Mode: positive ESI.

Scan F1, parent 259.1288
++ [4-15%] | 244.1049 [C10H16N2O5+•] / 166.0736 [C8H10N2O2+•] / 163.0860 [C9H11N2O+ (loss of C2H8O4)] / 157.0716 / 149.0704 [C8H9N2O+]
+++ [15-50%] | 213.0864 [C9H13N2O4+ (loss of C2H6O)] / 185.0902 / 183.0755 / 153.0657 [C7H9N2O2+]
++++ [>50%] | 184.0838 [C8H12N2O3+•]
Ion C11H19N2O5+, likely [M+H]+ of C11H18N2O5; structure open. (p = 0.95). Eluted at 47 s.

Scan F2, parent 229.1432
+ [<4%] | 179.1044 / 172.9647 / 169.1250 / 153.9556 / 153.0677
++ [4-15%] | 161.0960 [C11H13O+ (loss of CH8O3)] / 152.1129
++++ [>50%] | 151.1112 [C10H15O+ (loss of C2H6O3)]
Ion C12H21O4+, likely [M+H]+ of C12H20O4; structure open. (p = 0.91). Eluted at 372 s.

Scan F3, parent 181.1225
++ [4-15%] | 181.1238 [C11H17O2+ (precursor)] / 153.1268 [C10H17O+ (loss of CO)] / 149.0598 / 147.0884 / 146.1039 / 145.0656
+++ [15-50%] | 163.1129 / 151.0746 [C9H11O2+ (loss of C2H6)] / 148.0879 [C10H12O+•]
++++ [>50%] | 145.1005 [C11H13+ (loss of 2 H2O)]
Composition C11H17O2+; not identified further. Another ion of the same compound would help confirm this. (p = 0.96). Eluted at 400 s.

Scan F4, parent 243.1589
+ [<4%] | 145.0986
++ [4-15%] | 193.1216 [C12H17O2+ (loss of CH6O2)] / 175.1092 / 157.1011 [C12H13+ (loss of CH10O4)] / 151.1118 [C10H15O+ (loss of C3H8O3)] / 148.1203 / 147.0787
+++ [15-50%] | 165.1268 [C11H17O+ (loss of C2H6O3)] / 149.0952
++++ [>50%] | 147.1165 [C11H15+ (loss of C2H8O4)]
Ion C13H23O4+, likely [M+H]+ of C13H22O4; structure open. (p = 0.94). Eluted at 425 s.

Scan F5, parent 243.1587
++ [4-15%] | 166.1300 / 158.1024 / 148.1195 / 147.0775 / 145.1002
+++ [15-50%] | 175.1116 [C12H15O+ (loss of CH8O3)] / 165.1272 [C11H17O+ (loss of C2H6O3)] / 149.0964 [C10H13O+ (loss of C3H10O3)]
++++ [>50%] | 157.1009 [C12H13+ (loss of CH10O4)] / 147.1165 [C11H15+ (loss of C2H8O4)]
Ion C13H23O4+, likely [M+H]+ of C13H22O4; structure open. (p = 0.94). Eluted at 454 s.

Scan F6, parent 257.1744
++ [4-15%] | 172.1215 / 163.1106
+++ [15-50%] | 179.1421 / 165.1268 [C11H17O+ (loss of C3H8O3)] / 147.0804 / 145.1015 [C11H13+]
++++ [>50%] | 189.1264 / 171.1163 [C13H15+ (loss of CH10O4)] / 161.1318 [C12H17+ (loss of C2H8O4)] / 147.1170 [C11H15+]
Ion C14H25O4+, likely [M+H]+ of C14H24O4; structure open. (p = 0.98). Eluted at 500 s.

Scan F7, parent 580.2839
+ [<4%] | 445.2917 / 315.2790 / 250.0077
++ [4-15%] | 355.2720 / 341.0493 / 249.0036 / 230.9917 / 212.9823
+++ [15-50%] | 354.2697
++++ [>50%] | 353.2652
No annotation. Eluted at 591 s.

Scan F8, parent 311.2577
++ [4-15%] | 270.2800 / 170.1269 / 165.1261 / 159.1167 [C12H15+] / 155.1422 [C10H19O+] / 153.1273 [C10H17O+] / 150.1349 / 147.1161 [C11H15+]
+++ [15-50%] | 149.1319 [C11H17+]
++++ [>50%] | 169.1217 [C10H17O2+]
Composition C19H35O3+; not identified further. (p = 0.92). Eluted at 638 s.

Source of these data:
Source given for the study: environmental samples
Method: laboratory 10
Material: algae extract 15% in marine DOM
Extract: PPL solid-phase extraction
Title: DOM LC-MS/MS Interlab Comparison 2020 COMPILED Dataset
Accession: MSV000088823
